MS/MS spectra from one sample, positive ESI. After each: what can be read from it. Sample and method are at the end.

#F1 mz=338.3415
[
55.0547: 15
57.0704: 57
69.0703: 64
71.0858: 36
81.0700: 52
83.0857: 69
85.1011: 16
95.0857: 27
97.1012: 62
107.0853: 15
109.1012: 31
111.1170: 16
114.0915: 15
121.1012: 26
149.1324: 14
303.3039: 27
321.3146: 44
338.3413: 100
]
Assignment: FA 22:1 amide, C22H43NO, [M+H]+ (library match). The chain is known only by its carbons and double bonds. RT 10.7 min.
Peaks: 338.3413 precursor | 321.3146 C22H41O+ (loss of NH3) | 303.3039 C22H39+ (loss of H2O + NH3) | 149.1324 C11H17+ | 121.1012 C9H13+ | 114.0915 C6H12NO+ | 111.1170 C8H15+ | 109.1012 C8H13+ | 107.0853 C8H11+ | 97.1012 C7H13+ | 95.0857 C7H11+ | 85.1011 C6H13+ | 83.0857 C6H11+ | 81.0700 C6H9+ | 71.0858 C5H11+ | 69.0703 C5H9+ | 57.0704 C4H9+ | 55.0547 C4H7+

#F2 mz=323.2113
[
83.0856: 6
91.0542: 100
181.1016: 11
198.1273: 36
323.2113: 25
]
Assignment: C21H27N2O+; most likely C21H26N2O as [M+H]+. No structure assigned. Class: Benzene and substituted derivatives. Estimated probability 0.99. RT 10.5 min.
Peaks: 323.2113 precursor | 198.1273 C14H16N+ | 181.1016 C14H13+ | 91.0542 C7H7+ | 83.0856 C6H11+
Possible structures for C21H26N2O [M+H]+ (probability): 3-Cyclohexyl-1,1-dibenzylurea, O=C(NC1CCCCC1)N(Cc1ccccc1)Cc1ccccc1: 0.29 | not listed: 0.71

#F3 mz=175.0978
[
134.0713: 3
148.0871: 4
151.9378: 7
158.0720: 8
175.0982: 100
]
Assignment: Composition C9H11N4+; not identified further. Estimated probability 0.99. RT 13.9 min.
Peaks: 175.0982 precursor | 158.0720 C9H8N3+ (loss of NH3) | 148.0871 C8H10N3+ (loss of HCN) | 134.0713 C7H8N3+ (loss of C2H3N)

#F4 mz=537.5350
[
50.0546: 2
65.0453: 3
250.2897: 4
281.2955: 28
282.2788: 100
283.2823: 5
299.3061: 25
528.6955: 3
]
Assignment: C34H69N2O2+; most likely C34H68N2O2 as [M+H]+. No structure assigned. Estimated probability 0.99. RT 12.9 min.
Peaks: 299.3061 C18H39N2O+ | 282.2788 C18H36NO+ | 281.2955 C18H37N2+
Possible structures for C34H68N2O2 [M+H]+ (probability): N-[2-(hexadecanoylamino)ethyl]hexadecanamide, CCCCCCCCCCCCCCCC(=O)NCCNC(=O)CCCCCCCCCCCCCCC: 0.54 | not listed: 0.46

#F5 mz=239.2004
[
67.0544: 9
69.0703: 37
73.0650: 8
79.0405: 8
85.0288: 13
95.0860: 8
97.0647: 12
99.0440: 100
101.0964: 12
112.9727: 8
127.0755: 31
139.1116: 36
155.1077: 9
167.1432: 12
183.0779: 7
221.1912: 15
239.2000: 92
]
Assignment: Composition C15H27O2+; not identified further. Estimated probability 1.00. RT 2.6 min.
Peaks: 239.2000 precursor | 167.1432 C11H19O+ (loss of C4H8O) | 139.1116 C9H15O+ | 127.0755 C7H11O2+ | 101.0964 C6H13O+ | 99.0440 C5H7O2+ | 97.0647 C6H9O+ | 95.0860 C7H11+ | 85.0288 C4H5O2+ | 73.0650 C4H9O+ | 69.0703 C5H9+ | 67.0544 C5H7+

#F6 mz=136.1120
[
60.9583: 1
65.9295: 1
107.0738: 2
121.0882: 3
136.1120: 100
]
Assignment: Composition C9H14N+; not identified further. Estimated probability 1.00. RT 10.7 min.
Peaks: 136.1120 precursor | 121.0882 C8H11N+• | 107.0738 C7H9N+•

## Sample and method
Instrument: Q Exactive
Run type: blank
Method: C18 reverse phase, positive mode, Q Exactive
Project: ONR Primary - Stool
